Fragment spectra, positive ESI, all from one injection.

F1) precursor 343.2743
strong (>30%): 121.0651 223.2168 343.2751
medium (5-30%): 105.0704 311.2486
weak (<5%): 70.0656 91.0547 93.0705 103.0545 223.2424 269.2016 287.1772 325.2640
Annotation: Ion formula C22H35N2O+; adduct and structure open. tR 238 s.

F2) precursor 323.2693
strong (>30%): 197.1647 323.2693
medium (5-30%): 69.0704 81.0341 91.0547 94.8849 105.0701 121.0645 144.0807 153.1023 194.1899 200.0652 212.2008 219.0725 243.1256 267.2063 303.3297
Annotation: Peaks explained: 197.1647 C11H21N2O+, 194.1899 C13H24N+, 153.1023 C8H13N2O+, 105.0701 C8H9+, 91.0547 C7H7+, 81.0341 C5H5O+. Ion formula C19H35N2O2+; adduct and structure open. tR 238 s.

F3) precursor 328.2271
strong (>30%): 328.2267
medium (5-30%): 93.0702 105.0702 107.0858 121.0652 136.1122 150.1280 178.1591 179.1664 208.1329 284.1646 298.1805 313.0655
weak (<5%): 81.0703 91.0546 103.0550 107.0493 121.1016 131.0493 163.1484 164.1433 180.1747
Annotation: Fragments: 178.1591 C12H20N+, 136.1122 C9H14N+. Ion formula C21H30NO2+; adduct and structure open. tR 239 s.

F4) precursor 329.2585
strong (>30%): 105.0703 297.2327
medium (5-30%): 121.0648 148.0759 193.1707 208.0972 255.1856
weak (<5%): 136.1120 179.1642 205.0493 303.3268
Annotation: Fragment formulas: 297.2327 C20H29N2+, 148.0759 C9H10NO+, 121.0648 C8H9O+, 105.0703 C8H9+. Ion formula C21H33N2O+; adduct and structure open. tR 239 s.
Candidates for C21H32N2O [M+H]+, with the chance of each: CCCC12CN3CC(CCC)(CN(C1)C3c1cccc(C)c1)C2O: 0.07; CCCC12CN3CC(CCC)(CN(C1)C3c1ccccc1C)C2O: 0.05; CCCC12CN3CC(CCC)(CN(C1)C3c1ccc(C)cc1)C2O: 0.05; none of these: 0.83

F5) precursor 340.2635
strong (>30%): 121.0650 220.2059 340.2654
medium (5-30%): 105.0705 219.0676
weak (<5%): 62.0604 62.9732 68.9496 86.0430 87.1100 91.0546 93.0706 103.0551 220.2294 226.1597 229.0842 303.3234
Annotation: Fragment formulas: 220.2059 C15H26N+, 121.0650 C8H9O+, 105.0705 C8H9+, 103.0551 C8H7+. Likely formula C23H33NO ([M+H]+, ion C23H34NO+). tR 240 s.
Candidates for C23H33NO [M+H]+, with the chance of each: Oc1ccc(CCNCCCCCCCCCc2ccccc2)cc1 (in silico): 0.11; CCCCCCCN(CCc1ccccc1)CCc1ccc(O)cc1 (in silico): 0.03; none of these: 0.86

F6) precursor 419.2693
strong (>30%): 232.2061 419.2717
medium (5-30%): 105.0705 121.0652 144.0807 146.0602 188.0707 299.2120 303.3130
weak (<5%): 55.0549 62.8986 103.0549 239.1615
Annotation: Fragments: 232.2061 C16H26N+, 188.0707 C11H10NO2+. Formula only (level 4): C27H34N2O2, [M+H]+. tR 242 s.

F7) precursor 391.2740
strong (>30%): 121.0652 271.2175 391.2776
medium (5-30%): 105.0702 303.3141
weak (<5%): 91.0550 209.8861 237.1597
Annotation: Assigned ions: 271.2175 C18H27N2+, 121.0652 C8H9O+. Ion formula C26H35N2O+; adduct and structure open. tR 246 s.

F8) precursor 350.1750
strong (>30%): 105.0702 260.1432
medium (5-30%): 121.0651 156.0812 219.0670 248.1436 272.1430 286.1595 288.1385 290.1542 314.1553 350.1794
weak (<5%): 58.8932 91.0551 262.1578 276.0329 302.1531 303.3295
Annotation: Fragment formulas: 290.1542 C20H20NO+, 286.1595 C21H20N+, 260.1432 C19H18N+, 248.1436 C18H18N+, 121.0651 C8H9O+, 105.0702 C8H9+. Ion formula C22H24NO3+; adduct and structure open. tR 247 s.

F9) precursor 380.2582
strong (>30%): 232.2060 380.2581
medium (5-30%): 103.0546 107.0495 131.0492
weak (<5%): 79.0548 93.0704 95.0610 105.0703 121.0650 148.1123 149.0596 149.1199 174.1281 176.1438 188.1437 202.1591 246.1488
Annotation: Peaks explained: 232.2060 C16H26N+, 131.0492 C9H7O+, 121.0650 C8H9O+, 107.0495 C7H7O+, 103.0546 C8H7+, 79.0548 C6H7+. Ion formula C25H34NO2+; adduct and structure open. tR 248 s.

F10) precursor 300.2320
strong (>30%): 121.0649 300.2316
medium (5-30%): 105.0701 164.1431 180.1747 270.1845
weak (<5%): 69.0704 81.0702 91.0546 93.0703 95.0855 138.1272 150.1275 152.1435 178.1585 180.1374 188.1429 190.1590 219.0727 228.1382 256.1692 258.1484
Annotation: Assigned ions: 190.1590 C13H20N+, 180.1747 C12H22N+, 164.1431 C11H18N+, 150.1275 C10H16N+, 121.0649 C8H9O+, 105.0701 C8H9+. Ion formula C20H30NO+; adduct and structure open. tR 251 s.

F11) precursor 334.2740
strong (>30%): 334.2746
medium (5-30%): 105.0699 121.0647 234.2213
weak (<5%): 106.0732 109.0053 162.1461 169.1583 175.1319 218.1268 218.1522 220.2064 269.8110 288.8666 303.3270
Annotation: Assigned ions: 234.2213 C16H28N+, 220.2064 C15H26N+, 169.1583 C11H21O+, 121.0647 C8H9O+, 105.0699 C8H9+. Ion formula C21H36NO2+; adduct and structure open. tR 255 s.

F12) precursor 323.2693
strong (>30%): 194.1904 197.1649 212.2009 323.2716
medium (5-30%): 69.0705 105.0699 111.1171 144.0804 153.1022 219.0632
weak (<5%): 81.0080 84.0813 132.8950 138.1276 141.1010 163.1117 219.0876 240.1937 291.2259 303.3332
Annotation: Ion formula C19H35N2O2+; adduct and structure open. tR 255 s.

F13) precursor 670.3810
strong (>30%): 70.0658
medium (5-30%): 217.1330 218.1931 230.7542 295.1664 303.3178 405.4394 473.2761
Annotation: Peaks explained: 473.2761 C25H37N4O5+, 295.1664 C15H23N2O4+, 70.0658 C4H8N+. Likely formula C35H51N5O8 ([M+H]+, ion C35H52N5O8+). tR 257 s.

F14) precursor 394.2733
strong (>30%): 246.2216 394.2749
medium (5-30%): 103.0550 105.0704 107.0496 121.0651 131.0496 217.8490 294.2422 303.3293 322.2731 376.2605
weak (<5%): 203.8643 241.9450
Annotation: Fragment formulas: 246.2216 C17H28N+, 121.0651 C8H9O+, 103.0550 C8H7+. Ion formula C26H36NO2+; adduct and structure open. tR 259 s.

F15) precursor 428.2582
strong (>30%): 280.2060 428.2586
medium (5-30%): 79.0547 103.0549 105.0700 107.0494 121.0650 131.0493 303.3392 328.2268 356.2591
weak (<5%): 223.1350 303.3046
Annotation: Fragment formulas: 280.2060 C20H26N+, 107.0494 C7H7O+, 103.0549 C8H7+. Level 4: C29H34NO2+. tR 266 s.

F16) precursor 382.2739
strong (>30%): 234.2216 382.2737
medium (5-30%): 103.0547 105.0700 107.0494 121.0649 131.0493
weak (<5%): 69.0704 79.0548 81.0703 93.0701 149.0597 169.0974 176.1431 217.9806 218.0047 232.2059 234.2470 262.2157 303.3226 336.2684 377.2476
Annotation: Fragment formulas: 234.2216 C16H28N+, 107.0494 C7H7O+, 103.0547 C8H7+. Ion formula C25H36NO2+; adduct and structure open. tR 266 s.

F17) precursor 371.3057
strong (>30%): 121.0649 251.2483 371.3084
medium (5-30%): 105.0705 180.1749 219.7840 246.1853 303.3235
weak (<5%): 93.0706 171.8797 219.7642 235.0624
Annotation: Assigned ions: 251.2483 C16H31N2+, 121.0649 C8H9O+, 105.0705 C8H9+. Best ion formula, uncertain: C24H39N2O+. tR 267 s.

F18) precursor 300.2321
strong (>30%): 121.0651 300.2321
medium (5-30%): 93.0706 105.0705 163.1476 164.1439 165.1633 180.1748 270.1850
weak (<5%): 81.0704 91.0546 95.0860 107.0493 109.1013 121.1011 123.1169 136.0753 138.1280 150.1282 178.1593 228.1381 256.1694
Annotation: Fragments: 180.1748 C12H22N+, 165.1633 C12H21+, 164.1439 C11H18N+, 121.0651 C8H9O+, 105.0705 C8H9+, 93.0706 C7H9+. Ion formula C20H30NO+; adduct and structure open. tR 267 s.

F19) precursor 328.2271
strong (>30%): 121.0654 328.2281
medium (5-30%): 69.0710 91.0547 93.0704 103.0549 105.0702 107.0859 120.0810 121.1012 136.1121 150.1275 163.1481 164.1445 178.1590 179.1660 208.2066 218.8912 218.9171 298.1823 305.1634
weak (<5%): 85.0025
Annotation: Fragments: 150.1275 C10H16N+, 136.1121 C9H14N+, 121.0654 C8H9O+, 105.0702 C8H9+. Ion formula C21H30NO2+; adduct and structure open. tR 269 s.

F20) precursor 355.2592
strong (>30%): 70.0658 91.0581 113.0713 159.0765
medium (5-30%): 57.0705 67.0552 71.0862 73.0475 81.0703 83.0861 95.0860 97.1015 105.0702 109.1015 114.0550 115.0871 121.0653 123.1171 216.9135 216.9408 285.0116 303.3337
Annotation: Peaks explained: 159.0765 C6H11N2O3+, 70.0658 C4H8N+. Ion formula C19H35N2O4+; adduct and structure open. tR 270 s.

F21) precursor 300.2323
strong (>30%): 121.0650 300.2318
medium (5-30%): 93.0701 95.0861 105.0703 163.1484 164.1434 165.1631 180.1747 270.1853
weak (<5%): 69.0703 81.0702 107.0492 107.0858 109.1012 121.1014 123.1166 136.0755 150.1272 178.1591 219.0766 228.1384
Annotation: Fragment formulas: 180.1747 C12H22N+, 163.1484 C12H19+, 121.0650 C8H9O+, 105.0703 C8H9+. Ion formula C20H30NO+; adduct and structure open. tR 275 s.

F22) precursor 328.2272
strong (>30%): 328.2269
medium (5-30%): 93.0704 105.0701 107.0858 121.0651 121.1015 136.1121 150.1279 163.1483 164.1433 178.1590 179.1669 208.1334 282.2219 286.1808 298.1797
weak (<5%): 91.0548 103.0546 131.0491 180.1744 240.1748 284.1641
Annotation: Peaks explained: 163.1483 C12H19+, 150.1279 C10H16N+, 136.1121 C9H14N+. Ion formula C21H30NO2+; adduct and structure open. tR 276 s.

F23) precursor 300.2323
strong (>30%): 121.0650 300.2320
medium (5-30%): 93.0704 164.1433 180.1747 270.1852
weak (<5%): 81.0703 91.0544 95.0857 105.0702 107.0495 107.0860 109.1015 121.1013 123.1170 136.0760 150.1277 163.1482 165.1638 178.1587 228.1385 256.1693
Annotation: Fragment formulas: 270.1852 C18H24NO+, 180.1747 C12H22N+, 121.0650 C8H9O+. Ion formula C20H30NO+; adduct and structure open. tR 280 s.

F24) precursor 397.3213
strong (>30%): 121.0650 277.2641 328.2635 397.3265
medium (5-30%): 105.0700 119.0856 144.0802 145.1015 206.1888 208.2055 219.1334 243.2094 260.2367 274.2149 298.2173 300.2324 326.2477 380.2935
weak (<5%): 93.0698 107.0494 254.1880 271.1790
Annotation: Unknown. tR 282 s.

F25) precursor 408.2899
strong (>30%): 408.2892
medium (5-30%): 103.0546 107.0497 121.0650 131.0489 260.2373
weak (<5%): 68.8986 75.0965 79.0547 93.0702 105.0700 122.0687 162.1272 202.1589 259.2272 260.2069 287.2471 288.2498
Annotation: Main product ions: 260.2373 C18H30N+, 131.0489 C9H7O+, 121.0650 C8H9O+, 107.0497 C7H7O+, 105.0700 C8H9+, 103.0546 C8H7+. Ion formula C27H38NO2+; adduct and structure open. tR 284 s.

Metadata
Species: Staphylococcus
Acquired on: Q Exactive HF
Preparation in this study: Butanol extraction of culture supernatant; LC-MS/MS on Q Exactive HF.
Study design: Butanol-extracted peptides from bacterial culture supernatants of Staphylococcus were analysed by non-targeted LC-MS/MS. The design includes heterologous expression of an antimicrobial peptide gene cluster and knockouts of individual cluster genes, plus cultures in different media.
Medium: BHI
Title: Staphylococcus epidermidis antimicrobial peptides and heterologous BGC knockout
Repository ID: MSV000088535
